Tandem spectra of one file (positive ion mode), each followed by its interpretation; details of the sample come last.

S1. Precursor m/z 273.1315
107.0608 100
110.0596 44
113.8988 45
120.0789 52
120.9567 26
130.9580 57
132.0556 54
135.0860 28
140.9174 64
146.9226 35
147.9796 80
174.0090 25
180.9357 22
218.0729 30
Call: Not annotated. Retention 283 s.

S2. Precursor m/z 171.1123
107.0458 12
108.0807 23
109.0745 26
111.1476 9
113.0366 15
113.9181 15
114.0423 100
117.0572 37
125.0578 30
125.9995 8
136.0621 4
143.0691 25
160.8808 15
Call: Likely formula C8H14N2O2 ([M+H]+, ion C8H15N2O2+). Retention 331 s.
Fragment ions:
m/z 108.0807 C7H10N+ (loss of CH5NO2)
m/z 109.0745 C6H9N2+ (loss of C2H6O2)
m/z 125.0578 C7H9O2+ (loss of CH6N2)
Possible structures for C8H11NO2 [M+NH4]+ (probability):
Norfenefrine, NCC(O)c1cccc(O)c1, p=0.16
not listed, p=0.84

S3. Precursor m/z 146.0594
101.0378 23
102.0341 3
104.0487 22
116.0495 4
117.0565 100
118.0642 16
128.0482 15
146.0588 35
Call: The ion is C9H8NO+. Retention 339 s.
Fragment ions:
m/z 101.0378 C8H5+ (loss of CH3NO)
m/z 104.0487 C7H6N+ (loss of C2H2O)
m/z 116.0495 C8H6N+ (loss of CH2O)
m/z 118.0642 C8H8N+ (loss of CO)
m/z 128.0482 C9H6N+ (loss of H2O)
m/z 146.0588 precursor

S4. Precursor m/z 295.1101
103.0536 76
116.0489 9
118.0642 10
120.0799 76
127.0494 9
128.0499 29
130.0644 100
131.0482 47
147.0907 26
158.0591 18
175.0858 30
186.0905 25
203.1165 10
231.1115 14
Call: Likely formula C14H18N2O3S ([M+H]+, ion C14H19N2O3S+). Class: Carboxylic acids and derivatives. Retention 367 s.
Fragment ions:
m/z 103.0536 C8H7+ (loss of C6H12N2O3S)
m/z 116.0489 C8H6N+ (loss of C6H13NO3S)
m/z 118.0642 C8H8N+ (loss of C6H11NO3S)
m/z 120.0799 C8H10N+ (loss of C6H9NO3S)
m/z 127.0494 C5H7N2O2+ (loss of C9H12OS)
m/z 128.0499 C9H6N+ (loss of C5H13NO3S)
m/z 130.0644 C9H8N+ (loss of C5H11NO3S)
m/z 131.0482 C9H7O+ (loss of C5H12N2O2S)
m/z 147.0907 C9H11N2+ (loss of C5H8O3S)
m/z 158.0591 C10H8NO+ (loss of C4H11NO2S)
m/z 175.0858 C10H11N2O+ (loss of C4H8O2S)
m/z 186.0905 C12H12NO+ (loss of C2H7NO2S)
m/z 203.1165 C12H15N2O+ (loss of C2H4O2S)
m/z 231.1115 C13H15N2O2+ (loss of CH4OS)

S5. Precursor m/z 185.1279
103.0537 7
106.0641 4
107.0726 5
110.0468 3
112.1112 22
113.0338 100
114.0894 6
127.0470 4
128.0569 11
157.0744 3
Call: Likely formula C9H16N2O2 ([M+H]+, ion C9H17N2O2+). Retention 390 s.
Fragment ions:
m/z 103.0537 C8H7+ (loss of CH10N2O2)
m/z 106.0641 C7H8N+ (loss of C2H9NO2)
m/z 112.1112 C7H14N+ (loss of C2H3NO2)
m/z 113.0338 C4H5N2O2+ (loss of C5H12)
m/z 114.0894 C6H12NO+ (loss of C3H5NO)

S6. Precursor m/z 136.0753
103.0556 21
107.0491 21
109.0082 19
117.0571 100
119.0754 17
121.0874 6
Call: The ion is C8H10NO+. May be an in-source fragment. Retention 406 s.
Fragment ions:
m/z 107.0491 C7H7O+ (loss of CH3N)

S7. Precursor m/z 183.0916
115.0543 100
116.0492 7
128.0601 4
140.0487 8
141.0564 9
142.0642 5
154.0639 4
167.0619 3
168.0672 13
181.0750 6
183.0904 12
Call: [M+H]+, C12H10N2, Cc1nccc2c1[nH]c1ccccc12, Harman [level 2]. Class: Harmala alkaloids. Retention 435 s.
Fragment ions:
m/z 115.0543 C9H7+ (loss of C3H4N2)
m/z 116.0492 C8H6N+ (loss of C4H5N)
m/z 140.0487 C10H6N+ (loss of C2H5N)
m/z 142.0642 C10H8N+ (loss of C2H3N)
m/z 154.0639 C11H8N+ (loss of CH3N)
m/z 183.0904 precursor

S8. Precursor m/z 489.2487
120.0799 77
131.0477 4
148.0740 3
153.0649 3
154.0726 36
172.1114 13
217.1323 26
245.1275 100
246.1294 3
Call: The ion is C28H33N4O4+. Class: Carboxylic acids and derivatives. Retention 454 s.
Fragment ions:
m/z 120.0799 C8H10N+
m/z 172.1114 C12H14N+
m/z 217.1323 C13H17N2O+
m/z 245.1275 C14H17N2O2+

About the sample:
Study organism: Environmental
Acquired on: Agilent 6545 LC/Q-TOF
Sample: medium: GAM medium; treatment: Dantrolene
Study: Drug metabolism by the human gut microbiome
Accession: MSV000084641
